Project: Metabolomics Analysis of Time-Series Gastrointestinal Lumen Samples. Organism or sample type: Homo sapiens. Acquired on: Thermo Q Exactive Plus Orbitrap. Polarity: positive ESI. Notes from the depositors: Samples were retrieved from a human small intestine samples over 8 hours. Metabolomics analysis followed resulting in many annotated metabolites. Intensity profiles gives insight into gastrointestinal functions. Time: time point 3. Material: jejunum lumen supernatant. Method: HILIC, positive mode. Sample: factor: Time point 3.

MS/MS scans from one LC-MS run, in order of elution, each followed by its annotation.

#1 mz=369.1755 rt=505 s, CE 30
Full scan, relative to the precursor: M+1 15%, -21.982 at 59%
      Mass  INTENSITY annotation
   123.053          8 C4H8N2NaO+
   128.032         16 C3H7NNaO3+
   151.048         86 C5H8N2NaO2+
   152.032         68 C5H7NNaO3+
   169.059        166 C5H10N2NaO3+
   195.111          8 C8H16N2NaO2+
   197.124         14 C5H17N4O4+
   211.107          7 C8H16N2NaO3+
   241.117         99 C9H18N2NaO4+
   256.091         20 C8H15N3NaO5+
   270.107         13 C9H17N3NaO5+
   294.144         22 C12H21N3NaO4+
   298.138         18 C11H21N3NaO5+
   322.138          8 C13H21N3NaO5+
   324.154        124 C13H23N3NaO5+
   339.165         47 C13H24N4NaO5+
   352.149        102 C14H23N3NaO6+
   369.175        999 C14H26N4NaO6+ (precursor)
Likely formula C14H26N4O6 ([M+Na]+, ion C14H26N4NaO6+).

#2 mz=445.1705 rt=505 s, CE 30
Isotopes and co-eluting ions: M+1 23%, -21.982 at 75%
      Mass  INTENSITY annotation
    70.065         17   C4H8N+
    82.027          5 C2H5NNaO+
   195.074         51 C7H12N2NaO3+
   214.048          6 C10H9NNaO3+
   245.089         14
   261.085         15 C11H14N2NaO4+
   273.085         11 C12H14N2NaO4+
   291.095         33
   298.103          5 C12H16N3O6+
   311.101          5 C15H16N2NaO4+
   358.139         59
   370.139          7 C17H21N3NaO5+
   388.149         60 C17H23N3NaO6+
   415.160        120 C18H24N4NaO6+
   445.171        999 C19H26N4NaO7+ (precursor)
Likely formula C19H26N4O7 ([M+Na]+, ion C19H26N4NaO7+).
Possible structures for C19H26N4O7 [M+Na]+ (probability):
- NC(CO)C(=O)NC(Cc1ccc(O)cc1)C(=O)N1CCCC1C(=O)NCC(=O)O (in silico) 18%
- other 82%

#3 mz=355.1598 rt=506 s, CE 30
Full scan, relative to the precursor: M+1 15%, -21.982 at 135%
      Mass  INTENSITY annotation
   112.037         10
   128.032         20 C3H7NNaO3+
   179.043          9
   197.090         48 C7H14N2NaO3+
   222.122        135 C9H17N3NaO2+
   250.117         67 C10H17N3NaO3+
   268.128        378 C10H19N3NaO4+
   293.159         33 C12H22N4NaO3+
   337.149         96 C13H22N4NaO5+
   355.160        999 C13H24N4NaO6+ (precursor)
Likely formula C13H24N4O6 ([M+Na]+, ion C13H24N4NaO6+).
Possible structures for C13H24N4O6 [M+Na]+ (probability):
- CC(NC(=O)CNC(=O)C(N)C(C)C)C(=O)NC(CO)C(=O)O (in silico) 13%
- other 87%

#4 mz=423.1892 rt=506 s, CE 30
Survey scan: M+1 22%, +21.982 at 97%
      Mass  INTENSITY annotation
    60.045         46  C2H6NO+
    70.065        426   C4H8N+
    72.081        106  C4H10N+
    84.081         31
   104.053         58
   129.103         32
   136.076         84 C8H10NO+
   155.118        208 C8H15N2O+
   173.093        999 C7H13N2O3+
   175.072         47 C6H11N2O4+
   178.087         38
   193.083        111 C6H13N2O5+
   203.122        226
   223.109        211 C11H15N2O3+
   231.117        110
   306.114         24
   318.150         26
   405.183         39
Likely formula C19H26N4O7 ([M+H]+, ion C19H27N4O7+). Class: Polypeptides. Another ion of the same compound would help confirm this.

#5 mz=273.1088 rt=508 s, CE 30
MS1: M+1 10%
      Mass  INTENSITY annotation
   141.066        999 C6H9N2O2+
   273.109         66 C11H17N2O6+ (precursor)
The ion is C11H17N2O6+.

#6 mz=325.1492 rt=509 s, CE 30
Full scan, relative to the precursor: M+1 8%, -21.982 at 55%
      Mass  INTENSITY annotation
   123.053         20
   208.070         38 C7H11N3NaO3+
   226.080        697 C7H13N3NaO4+
   307.139         18
   308.122         23
   325.149        999 C12H22N4NaO5+ (precursor)
Likely formula C12H22N4O5 ([M+Na]+, ion C12H22N4NaO5+).

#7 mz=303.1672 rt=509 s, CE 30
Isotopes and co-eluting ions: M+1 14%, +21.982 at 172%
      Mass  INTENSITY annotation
    72.081        911  C4H10N+
    83.061        313  C4H7N2+
    84.045        231  C4H6NO+
   101.071        164 C4H9N2O+
   118.086        655 C5H12NO2+
   133.061        220 C4H9N2O3+
   140.082        192 C6H10N3O+
   141.066        145 C6H9N2O2+
   143.118        179 C7H15N2O+
   168.077        324 C7H10N3O2+
   169.061        233 C7H9N2O3+
   175.108        203 C7H15N2O3+
   182.129        181 C9H16N3O+
   183.114        288 C9H15N2O2+
   186.088        313 C7H12N3O3+
   240.135        276 C11H18N3O3+
   285.156        999 C12H21N4O4+
   286.140        188 C12H20N3O5+
Likely formula C12H22N4O5 ([M+H]+, ion C12H23N4O5+).
Possible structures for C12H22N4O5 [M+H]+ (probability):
- Gln-Gly-Val, CC(C)C(NC(=O)CNC(=O)C(N)CCC(N)=O)C(=O)O 48%
- other 52%

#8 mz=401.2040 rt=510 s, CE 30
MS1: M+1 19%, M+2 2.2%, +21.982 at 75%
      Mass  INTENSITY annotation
    70.065        607   C4H8N+
    86.097        101  C5H12N+
   158.093         20
   159.077        110 C6H11N2O3+
   169.134         31
   175.119        129 C6H15N4O2+
   187.071         28
   199.181         46 C11H23N2O+
   215.140        999 C10H19N2O3+
   271.177         25
   284.125         21
Likely formula C17H28N4O7 ([M+H]+, ion C17H29N4O7+).
Possible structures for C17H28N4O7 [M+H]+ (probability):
- CC(C)C(NC(=O)C1CCCN1C(=O)C(CCC(=O)O)NC(=O)CN)C(=O)O (in silico) 13%
- other 87%

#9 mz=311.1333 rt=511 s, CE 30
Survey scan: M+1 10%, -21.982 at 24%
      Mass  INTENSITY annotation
    98.021          6 C2H5NNaO2+
   109.038         21 C3H6N2NaO+
   136.076         24 C8H10NO+
   155.043         22 C4H8N2NaO3+
   182.082          9 C9H12NO3+
   208.106        151 C8H15N3NaO2+
   212.065        130 C6H11N3NaO4+
   236.101         31 C9H15N3NaO3+
   247.109         11
   254.112         58 C9H17N3NaO4+
   293.116         14
   294.107         30 C11H17N3NaO5+
   311.133        999 C11H20N4NaO5+ (precursor)
Likely formula C11H20N4O5 ([M+Na]+, ion C11H20N4NaO5+).
Possible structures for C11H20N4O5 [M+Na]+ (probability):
- Val-Asn-Gly, CC(C)C(N)C(=O)NC(CC(N)=O)C(=O)NCC(=O)O 35%
- other 65%

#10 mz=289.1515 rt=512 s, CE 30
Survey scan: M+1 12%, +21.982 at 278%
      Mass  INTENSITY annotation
    72.081        443  C4H10N+
    76.040         38
    87.055         66 C3H7N2O+
   127.087        132 C6H11N2O+
   141.102        170 C7H13N2O+
   152.071        119 C8H10NO2+
   169.098        210 C8H13N2O2+
   175.108         97 C7H15N2O3+
   185.093         82 C8H13N2O3+
   186.124        999 C8H16N3O2+
   209.093         27
   213.087         56 C9H13N2O4+
   214.119        302 C9H16N3O3+
   230.115         39
   255.098        165
   272.126         58
Likely formula C11H20N4O5 ([M+H]+, ion C11H21N4O5+).
Possible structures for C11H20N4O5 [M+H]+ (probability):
- Asn-Val-Gly, CC(C)C(NC(=O)C(N)CC(N)=O)C(=O)NCC(=O)O 18%
- other 82%

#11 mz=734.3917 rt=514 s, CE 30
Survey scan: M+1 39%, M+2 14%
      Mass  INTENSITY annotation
    70.065        282   C4H8N+
    72.081        258  C4H10N+
   104.053        152 C4H10NS+
   129.102         76 C6H13N2O+
   147.113        135 C6H15N2O2+
   169.134        119 C9H17N2O+
   197.129        186 C10H17N2O2+
   201.106         93 C9H17N2OS+
   226.156         87 C11H20N3O2+
   229.101        117
   244.166        396 C11H22N3O3+
   310.159        121
   328.170        492
   360.193        150
   407.230        187 C20H31N4O5+
   463.238        107
   491.234        173 C24H35N4O5S+
   734.392        999 C35H56N7O8S+ (precursor)
Likely formula C35H55N7O8S ([M+H]+, ion C35H56N7O8S+). Class: Polypeptides.
Possible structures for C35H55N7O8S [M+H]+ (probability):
- CSCCC(N)C(=O)N1CCCC1C(=O)NC(C(=O)NC(Cc1ccc(O)cc1)C(=O)N1CCCC1C(=O)NC(CCCCN)C(=O)O)C(C)C (in silico) 14%
- other 86%

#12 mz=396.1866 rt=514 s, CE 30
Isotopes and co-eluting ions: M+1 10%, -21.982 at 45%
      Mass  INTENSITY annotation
    99.043          8
    99.049          8
   117.065          8
   151.048         38 C5H8N2NaO2+
   152.032         30 C5H7NNaO3+
   155.043        113 C4H8N2NaO3+
   169.059         72 C5H10N2NaO3+
   222.122        123 C9H17N3NaO2+
   249.133         10 C10H18N4NaO2+
   250.117         43 C10H17N3NaO3+
   266.074         10
   268.127        168 C10H19N3NaO4+
   275.991         23
   276.142          8 C10H23NNaO6+
   283.102         71 C9H16N4NaO5+
   351.164        180 C14H24N4NaO5+
   379.159         98
   396.186        999 C15H27N5NaO6+ (precursor)
Likely formula C15H27N5O6 ([M+Na]+, ion C15H27N5NaO6+).

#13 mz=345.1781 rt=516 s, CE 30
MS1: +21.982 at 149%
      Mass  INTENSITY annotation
    70.065        652   C4H8N+
    74.060         53  C3H8NO+
   131.081         66 C5H11N2O2+
   147.078         22
   155.082         25
   159.077         46 C6H11N2O3+
   171.113         56 C8H15N2O2+
   187.108        999 C8H15N2O3+
   199.108         58 C9H15N2O3+
   201.124         28
   244.130        164 C10H18N3O4+
   327.165         24
   345.179        166 C14H25N4O6+ (precursor)
Likely formula C14H24N4O6 ([M+H]+, ion C14H25N4O6+).
Possible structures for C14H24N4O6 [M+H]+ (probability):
- CC(NC(=O)C1CCCN1C(=O)C(NC(=O)CN)C(C)O)C(=O)O (in silico) 13%
- CC(NC(=O)C1CCCN1C(=O)C(C)NC(=O)C(N)CO)C(=O)O (in silico) 5%
- CC(N)C(=O)NC(CO)C(=O)N1CCCC1C(=O)NC(C)C(=O)O (in silico) 3%
- other 79%

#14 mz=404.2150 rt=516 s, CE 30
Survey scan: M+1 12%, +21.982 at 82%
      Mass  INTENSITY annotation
    74.060        116  C3H8NO+
    86.097        199  C5H12N+
    87.056        108 C3H7N2O+
   101.071        107 C4H9N2O+
   131.045         43 C4H7N2O3+
   142.123         44 C8H16NO+
   143.118         41 C7H15N2O+
   156.029        201 C6H6NO4+
   172.072         46 C6H10N3O3+
   173.056        377 C6H9N2O4+
   187.145        999 C9H19N2O2+
   190.083        570 C6H12N3O4+
   215.140        198 C10H19N2O3+
   329.182         24
   404.213         55 C16H30N5O7+ (precursor)
Likely formula C16H29N5O7 ([M+H]+, ion C16H30N5O7+).
Possible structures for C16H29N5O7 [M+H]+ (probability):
- CC(C)CC(NC(=O)C(N)C(C)O)C(=O)NC(CC(N)=O)C(=O)NCC(=O)O (in silico) 8%
- CCC(C)C(NC(=O)C(N)C(C)O)C(=O)NC(CC(N)=O)C(=O)NCC(=O)O (in silico) 4%
- other 88%

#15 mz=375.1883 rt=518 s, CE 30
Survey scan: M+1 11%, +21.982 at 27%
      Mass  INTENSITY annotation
    76.039        121 C2H6NO2+
    84.045         32
    86.097        999  C5H12N+
   102.055        125 C4H8NO2+
   133.061        112 C4H9N2O3+
   169.062         95 C7H9N2O3+
   215.140        702 C10H19N2O3+
   243.135        605 C11H19N2O4+
   244.093        144 C9H14N3O5+
   262.105         63
   300.157         22
   375.187         87 C15H27N4O7+ (precursor)
Likely formula C15H26N4O7 ([M+H]+, ion C15H27N4O7+).

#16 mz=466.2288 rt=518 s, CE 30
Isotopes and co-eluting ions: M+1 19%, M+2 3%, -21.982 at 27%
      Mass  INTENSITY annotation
    70.065          9   C4H8N+
   138.053         10 C5H9NNaO2+
   169.059         12 C5H10N2NaO3+
   197.090         40 C7H14N2NaO3+
   241.117         37 C9H18N2NaO4+
   266.112         25 C10H17N3NaO4+
   294.143         99 C12H21N3NaO4+
   320.159         25 C14H23N3NaO4+
   337.258          7
   338.169        121 C14H25N3NaO5+
   365.182         26 C17H28NNaO6+•
   377.181         96 C16H26N4NaO5+
   405.175         51 C17H26N4NaO6+
   412.287         26
   421.206         80 C18H30N4NaO6+
   422.202        156 C17H29N5NaO6+
   449.201         55 C19H30N4NaO7+
   466.228        999 C19H33N5NaO7+ (precursor)
Likely formula C19H33N5O7 ([M+Na]+, ion C19H33N5NaO7+).

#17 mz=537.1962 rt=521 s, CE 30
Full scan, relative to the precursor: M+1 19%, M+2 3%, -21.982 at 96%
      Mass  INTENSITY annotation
    86.097         76  C5H12N+
   104.107        485 C5H14NO+
   221.019        595
   280.093        999 C8H20NNaO6P+
   537.196         60 C16H40N2NaO12P2+ (precursor)
The ion is C16H40N2NaO12P2+.

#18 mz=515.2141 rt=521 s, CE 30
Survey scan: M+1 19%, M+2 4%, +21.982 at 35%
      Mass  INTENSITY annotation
    86.097         34
   104.107        999 C5H14NO+
   125.000         41 C2H6O4P+
   184.074         50 C5H15NO4P+
   258.111        884 C8H21NO6P+
   515.214         37 C16H41N2O12P2+ (precursor)
The ion is C16H41N2O12P2+.

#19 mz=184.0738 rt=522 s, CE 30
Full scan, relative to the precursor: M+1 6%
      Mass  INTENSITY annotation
    60.081         81  C3H10N+
    72.081         24  C4H10N+
    86.097        367  C5H12N+
   104.107          9
   113.108         43
   125.000        219 C2H6O4P+
   184.074        999 C5H15NO4P+ (precursor)
The ion is C5H15NO4P+.

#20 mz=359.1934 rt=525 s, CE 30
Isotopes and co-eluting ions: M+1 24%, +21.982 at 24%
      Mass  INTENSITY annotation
    70.065        716   C4H8N+
   115.087         90 C5H11N2O+
   143.082         35
   199.108         62 C9H15N2O3+
   217.119        999 C9H17N2O4+
Likely formula C15H26N4O6 ([M+H]+, ion C15H27N4O6+). Class: Polypeptides.
Possible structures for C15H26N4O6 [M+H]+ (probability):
- CC(N)C(=O)NC(C)C(=O)N1CCCC1C(=O)NC(C(=O)O)C(C)O (in silico) 20%
- other 80%

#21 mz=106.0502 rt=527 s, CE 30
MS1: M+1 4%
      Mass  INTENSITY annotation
    60.045        999  C2H6NO+
    64.927         21
    70.029         22
    88.040        169 C3H6NO2+
   106.050         61 C3H8NO3+ (precursor)
[M+H]+ of C3H7NO3: SERINE, NC(CO)C(=O)O.
Possible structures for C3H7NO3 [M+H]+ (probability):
- SERINE, NC(CO)C(=O)O 92%
- other 8%

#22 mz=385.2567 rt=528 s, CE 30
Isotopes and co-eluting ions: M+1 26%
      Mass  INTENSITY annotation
    60.056         62
    70.065        185   C4H8N+
    86.097         35  C5H12N+
   112.087         35 C5H10N3+
   114.103         34 C5H12N3+
   115.087         30 C5H11N2O+
   116.071         58 C5H10NO2+
   140.082         26 C6H10N3O+
   157.109         35 C6H13N4O+
   158.093         37 C6H12N3O2+
   175.119        392 C6H15N4O2+
   183.150         36 C10H19N2O+
   225.171         37
   255.146        126 C11H19N4O3+
   272.173         48 C11H22N5O3+
   349.236         36 C17H29N6O2+
   368.230         43 C17H30N5O4+
   385.257        999 C17H33N6O4+ (precursor)
Level 2: C17H32N6O4 | [M+H]+ | CCC(C)C(N)C(=O)N1CCCC1C(=O)NC(CCCN=C(N)N)C(=O)O No standard was run, so an isomer is possible.

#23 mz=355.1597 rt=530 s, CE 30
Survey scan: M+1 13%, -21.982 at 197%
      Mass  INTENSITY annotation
   110.021          6
   123.053        256 C4H8N2NaO+
   128.032         33 C3H7NNaO3+
   151.048          9
   152.032          9
   169.059         38 C5H10N2NaO3+
   202.221          8
   222.122        243 C9H17N3NaO2+
   233.091          6
   250.117        187 C10H17N3NaO3+
   268.128        119 C10H19N3NaO4+
   272.770          5
   283.103          7
   284.105         29
   293.160         29 C12H22N4NaO3+
   337.150        147 C13H22N4NaO5+
   355.160        999 C13H24N4NaO6+ (precursor)
Likely formula C13H24N4O6 ([M+Na]+, ion C13H24N4NaO6+).
Possible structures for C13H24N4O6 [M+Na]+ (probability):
- CC(NC(=O)CNC(=O)C(N)C(C)C)C(=O)NC(CO)C(=O)O (in silico) 13%
- other 87%

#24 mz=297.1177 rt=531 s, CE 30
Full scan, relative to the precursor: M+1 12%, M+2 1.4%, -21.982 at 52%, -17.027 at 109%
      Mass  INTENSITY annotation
   155.043         61 C4H8N2NaO3+
   180.075         40 C6H11N3NaO2+
   208.070         38 C7H11N3NaO3+
   209.054         18
   226.080        504 C7H13N3NaO4+
   280.092         21 C10H15N3NaO5+
   297.118        999 C10H18N4NaO5+ (precursor)
Likely formula C10H18N4O5 ([M+Na]+, ion C10H18N4NaO5+).
Possible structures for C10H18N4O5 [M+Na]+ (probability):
- Ala-Asn-Ala, CC(N)C(=O)NC(CC(N)=O)C(=O)NC(C)C(=O)O 22%
- other 78%

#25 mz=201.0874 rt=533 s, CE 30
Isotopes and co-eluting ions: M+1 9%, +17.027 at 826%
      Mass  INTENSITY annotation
    83.061         60
    84.045        918  C4H6NO+
    90.055        999 C3H8NO2+
   155.082        267 C7H11N2O2+
   156.066         48 C7H10NO3+
   183.077         31 C8H11N2O3+
   201.088        196 C8H13N2O4+ (precursor)
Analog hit: Pyroglutamylglycine | O=C(O)CNC(=O)C1CCC(=O)N1 | [M+H]+ | delta +14.0157 | +CH2. That gives C8H12N2O4 ([M+H]+). Treat the relationship as a lead only.

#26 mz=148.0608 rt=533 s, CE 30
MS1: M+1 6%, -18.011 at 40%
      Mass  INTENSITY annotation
    56.050         25
    84.045        999  C4H6NO+
   102.055        359 C4H8NO2+
   130.050        299 C5H8NO3+
   148.061         70 C5H10NO4+ (precursor)
The ion is C5H10NO4+. Possibly formed in the source.

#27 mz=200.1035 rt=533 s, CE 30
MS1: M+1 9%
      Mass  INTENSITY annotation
    83.061        999  C4H7N2+
   129.066         27
   154.098        117 C7H12N3O+
   200.103        997 C8H14N3O3+ (precursor)
The ion is C8H14N3O3+.

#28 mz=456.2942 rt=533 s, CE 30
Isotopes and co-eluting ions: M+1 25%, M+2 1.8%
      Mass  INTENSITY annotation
    70.065        239   C4H8N+
    98.060         23  C5H8NO+
   112.087        135 C5H10N3+
   140.082         23 C6H10N3O+
   141.102         40 C7H13N2O+
   157.109        123 C6H13N4O+
   169.098         77 C8H13N2O2+
   209.140         27 C10H17N4O+
   237.135         63 C11H17N4O2+
   254.162         22 C11H20N5O2+
   300.193         51 C14H26N3O4+
   307.189         27 C14H23N6O2+
   326.183         96 C14H24N5O4+
   343.210        141 C14H27N6O4+
   397.245         32 C19H33N4O5+
   438.284         75 C20H36N7O4+
   439.267        112 C20H35N6O5+
   456.294        999 C20H38N7O5+ (precursor)
Likely formula C20H37N7O5 ([M+H]+, ion C20H38N7O5+).

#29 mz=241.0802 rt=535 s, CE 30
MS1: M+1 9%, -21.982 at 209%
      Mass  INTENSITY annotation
   112.037         54 C3H7NNaO2+
   152.032         65 C5H7NNaO3+
   153.036          5
   170.043        148 C5H9NNaO4+
   179.126          6
   190.901          6
   196.169         14
   223.070         38 C8H12N2NaO4+
   224.052         26
   241.079        999 C8H14N2NaO5+ (precursor)
Likely formula C8H14N2O5 ([M+Na]+, ion C8H14N2NaO5+).
Possible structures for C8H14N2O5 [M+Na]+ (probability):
- Alanine glutamate, CC(N)C(=O)NC(CCC(=O)O)C(=O)O 25%
- r-glutamyl alanine, CC(NC(=O)C(N)CCC(=O)O)C(=O)O 24%
- CC(NC(=O)CCC(N)C(=O)O)C(=O)O 5%
- other 46%
